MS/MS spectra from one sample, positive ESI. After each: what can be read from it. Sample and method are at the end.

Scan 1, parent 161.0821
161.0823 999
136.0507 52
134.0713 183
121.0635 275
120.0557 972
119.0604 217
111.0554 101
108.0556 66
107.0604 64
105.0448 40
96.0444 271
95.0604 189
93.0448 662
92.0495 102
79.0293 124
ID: Ion formula C8H9N4+; adduct and structure open. Estimated probability 1.00. Observed at 0.3 min.
Fragment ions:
- 79.0293 C4H3N2+
- 92.0495 C6H6N+
- 93.0448 C5H5N2+
- 95.0604 C5H7N2+
- 105.0448 C6H5N2+
- 107.0604 C6H7N2+
- 108.0556 C5H6N3+
- 119.0604 C7H7N2+
- 120.0557 C6H6N3+
- 121.0635 C6H7N3+•
- 134.0713 C7H8N3+
- 161.0823 C8H9N4+ (precursor)

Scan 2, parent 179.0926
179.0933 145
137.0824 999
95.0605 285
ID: Ion C8H11N4O+, likely [M+H]+ of C8H10N4O; structure open. Estimated probability 0.91. Observed at 0.5 min.
Fragment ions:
- 95.0605 C5H7N2+
- 137.0824 C6H9N4+
- 179.0933 C8H11N4O+ (precursor)

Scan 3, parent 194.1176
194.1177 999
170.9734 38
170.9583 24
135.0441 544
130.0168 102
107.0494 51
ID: Ion formula C11H16NO2+; adduct and structure open. Estimated probability 0.96. Observed at 0.6 min.
Chance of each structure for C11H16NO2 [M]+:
- (4-carboxyphenyl)methyl-trimethylazanium, C[N+](C)(C)Cc1ccc(C(=O)O)cc1 38%
- none of these 62%
Fragment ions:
- 107.0494 C7H7O+
- 135.0441 C8H7O2+
- 194.1177 C11H16NO2+ (precursor)

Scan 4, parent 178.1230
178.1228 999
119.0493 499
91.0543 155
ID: Ion formula C11H16NO+; adduct and structure open. Estimated probability 0.99. Observed at 0.7 min.
Fragment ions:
- 91.0543 C7H7+
- 119.0493 C8H7O+
- 178.1228 C11H16NO+ (precursor)

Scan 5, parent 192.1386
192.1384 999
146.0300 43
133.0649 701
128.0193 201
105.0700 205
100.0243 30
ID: Ion formula C12H18NO+; adduct and structure open. Estimated probability 0.96. Observed at 0.7 min.
Fragment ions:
- 105.0700 C8H9+
- 133.0649 C9H9O+
- 192.1384 C12H18NO+ (precursor)

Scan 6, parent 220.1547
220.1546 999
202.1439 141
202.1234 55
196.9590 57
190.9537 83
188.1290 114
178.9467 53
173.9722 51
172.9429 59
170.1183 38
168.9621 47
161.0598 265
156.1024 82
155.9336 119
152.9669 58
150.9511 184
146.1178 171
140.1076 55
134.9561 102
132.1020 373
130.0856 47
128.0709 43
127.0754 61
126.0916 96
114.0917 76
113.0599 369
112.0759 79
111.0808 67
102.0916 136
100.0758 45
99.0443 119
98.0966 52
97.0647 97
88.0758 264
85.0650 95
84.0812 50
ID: Ion formula C10H22NO4+; adduct and structure open. Estimated probability 1.00. Observed at 0.7 min.
Fragment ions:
- 84.0812 C5H10N+
- 85.0650 C5H9O+
- 88.0758 C4H10NO+
- 97.0647 C6H9O+
- 98.0966 C6H12N+
- 99.0443 C5H7O2+
- 100.0758 C5H10NO+
- 102.0916 C5H12NO+
- 111.0808 C7H11O+
- 112.0759 C6H10NO+
- 113.0599 C6H9O2+
- 114.0917 C6H12NO+
- 126.0916 C7H12NO+
- 127.0754 C7H11O2+
- 130.0856 C6H12NO2+
- 132.1020 C6H14NO2+
- 140.1076 C8H14NO+
- 146.1178 C7H16NO2+
- 156.1024 C8H14NO2+
- 170.1183 C9H16NO2+
- 188.1290 C9H18NO3+
- 202.1439 C10H20NO3+
- 220.1546 C10H22NO4+ (precursor)

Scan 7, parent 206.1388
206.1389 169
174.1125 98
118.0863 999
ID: Ion formula C9H20NO4+; adduct and structure open. Estimated probability 0.99. Observed at 1.0 min.
Fragment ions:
- 118.0863 C5H12NO2+
- 174.1125 C8H16NO3+
- 206.1389 C9H20NO4+ (precursor)

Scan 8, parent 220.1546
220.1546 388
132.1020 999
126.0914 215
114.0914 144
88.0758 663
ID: Ion formula C10H22NO4+; adduct and structure open. Estimated probability 1.00. Observed at 1.3 min.
Fragment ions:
- 88.0758 C4H10NO+
- 114.0914 C6H12NO+
- 126.0914 C7H12NO+
- 132.1020 C6H14NO2+
- 220.1546 C10H22NO4+ (precursor)

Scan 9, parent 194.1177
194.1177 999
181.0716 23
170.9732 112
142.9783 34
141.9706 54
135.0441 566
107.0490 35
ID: Ion formula C11H16NO2+; adduct and structure open. Estimated probability 0.96. Observed at 1.5 min.
Chance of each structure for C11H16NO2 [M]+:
- (4-carboxyphenyl)methyl-trimethylazanium, C[N+](C)(C)Cc1ccc(C(=O)O)cc1 38%
- none of these 62%
Fragment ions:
- 107.0490 C7H7O+
- 135.0441 C8H7O2+
- 194.1177 C11H16NO2+ (precursor)

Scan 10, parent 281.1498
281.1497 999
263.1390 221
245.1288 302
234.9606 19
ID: Ion formula C14H21N2O4+; adduct and structure open. Estimated probability 0.99. Observed at 2.1 min.
Chance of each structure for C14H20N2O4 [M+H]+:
- NCCCC(NC(Cc1ccccc1)C(=O)O)C(=O)O 16%
- 2,5-bis(propylamino)terephthalic acid, CCCNc1cc(C(=O)O)c(NCCC)cc1C(=O)O 9%
- none of these 75%
Fragment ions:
- 245.1288 C14H17N2O2+
- 263.1390 C14H19N2O3+
- 281.1497 C14H21N2O4+ (precursor)

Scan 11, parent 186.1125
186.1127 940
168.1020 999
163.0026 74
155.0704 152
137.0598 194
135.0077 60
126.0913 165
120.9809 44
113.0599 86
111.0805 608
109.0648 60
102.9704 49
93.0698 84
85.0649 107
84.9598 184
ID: Ion formula C9H16NO3+; adduct and structure open. Estimated probability 1.00. Observed at 2.4 min.
Fragment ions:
- 85.0649 C5H9O+
- 93.0698 C7H9+
- 109.0648 C7H9O+
- 111.0805 C7H11O+
- 113.0599 C6H9O2+
- 126.0913 C7H12NO+
- 137.0598 C8H9O2+
- 155.0704 C8H11O3+
- 168.1020 C9H14NO2+
- 186.1127 C9H16NO3+ (precursor)

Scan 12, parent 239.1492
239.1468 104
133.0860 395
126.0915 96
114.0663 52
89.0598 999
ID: Ion formula C10H23O6+; adduct and structure open. Likely class: Organooxygen compounds. Possibly formed in the source. Estimated probability 1.00. Observed at 2.4 min.
Fragment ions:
- 89.0598 C4H9O2+
- 133.0860 C6H13O3+
- 239.1468 C10H23O6+ (precursor)

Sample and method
Source given for the study: environmental samples
MS platform: Q Exactive
Study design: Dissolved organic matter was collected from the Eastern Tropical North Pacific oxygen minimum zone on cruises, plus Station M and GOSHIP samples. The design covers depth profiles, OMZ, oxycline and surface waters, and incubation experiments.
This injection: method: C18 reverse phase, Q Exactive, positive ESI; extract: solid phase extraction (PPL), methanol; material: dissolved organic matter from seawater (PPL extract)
Dataset: Lab ETNP 2017 and 2018
MassIVE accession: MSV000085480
